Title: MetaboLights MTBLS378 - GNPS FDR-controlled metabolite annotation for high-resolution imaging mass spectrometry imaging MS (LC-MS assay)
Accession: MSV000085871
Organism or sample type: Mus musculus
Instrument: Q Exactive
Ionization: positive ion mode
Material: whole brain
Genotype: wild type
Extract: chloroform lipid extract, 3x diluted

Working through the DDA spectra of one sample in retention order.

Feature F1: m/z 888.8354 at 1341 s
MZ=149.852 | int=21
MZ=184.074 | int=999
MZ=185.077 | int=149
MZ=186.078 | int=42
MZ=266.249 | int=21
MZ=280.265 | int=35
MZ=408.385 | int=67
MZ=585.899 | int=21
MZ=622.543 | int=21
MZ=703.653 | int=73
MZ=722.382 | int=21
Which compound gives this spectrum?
Not annotated.

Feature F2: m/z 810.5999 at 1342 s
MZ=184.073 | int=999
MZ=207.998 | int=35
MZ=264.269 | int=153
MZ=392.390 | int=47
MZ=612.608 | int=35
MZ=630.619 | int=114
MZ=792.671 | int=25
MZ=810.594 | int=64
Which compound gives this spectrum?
Lipid: PC 38:4 (C46H84NO8P, [M+H]+).
Assigned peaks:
  m/z 810.594 C46H85NO8P+ (precursor)
  m/z 630.619 C42H80NO2+
  m/z 264.269 C18H34N+

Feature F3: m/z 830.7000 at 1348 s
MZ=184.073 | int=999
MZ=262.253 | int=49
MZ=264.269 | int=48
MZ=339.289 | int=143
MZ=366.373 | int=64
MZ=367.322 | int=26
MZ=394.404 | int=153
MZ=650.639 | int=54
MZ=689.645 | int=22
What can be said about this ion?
Lipid: PC O-40:1 (C48H96NO7P, [M+H]+).
Assigned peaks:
  m/z 394.404 C26H52NO+
  m/z 366.373 C24H48NO+
  m/z 339.289 C21H39O3+
  m/z 264.269 C18H34N+
  m/z 262.253 C18H32N+

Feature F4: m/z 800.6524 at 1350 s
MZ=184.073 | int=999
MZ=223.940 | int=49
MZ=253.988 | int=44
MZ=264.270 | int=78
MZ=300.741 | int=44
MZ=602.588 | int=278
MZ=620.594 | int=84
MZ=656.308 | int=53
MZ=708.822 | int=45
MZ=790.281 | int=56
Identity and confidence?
Level 3: PC O-38:2 | C46H90NO7P | [M+H]+.
Assigned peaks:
  m/z 602.588 C40H76NO2+

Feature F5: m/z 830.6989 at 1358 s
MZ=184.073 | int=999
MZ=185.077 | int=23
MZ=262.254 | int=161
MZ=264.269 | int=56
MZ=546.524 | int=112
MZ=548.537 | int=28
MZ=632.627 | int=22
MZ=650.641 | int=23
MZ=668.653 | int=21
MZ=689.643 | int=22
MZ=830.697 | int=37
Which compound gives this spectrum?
Lipid: PC O-40:1 (C48H96NO7P, [M+H]+). Only the total of carbons and double bonds is known.
Assigned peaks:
  m/z 830.697 C48H97NO7P+ (precursor)
  m/z 546.524 C36H68NO2+
  m/z 264.269 C18H34N+
  m/z 262.254 C18H32N+
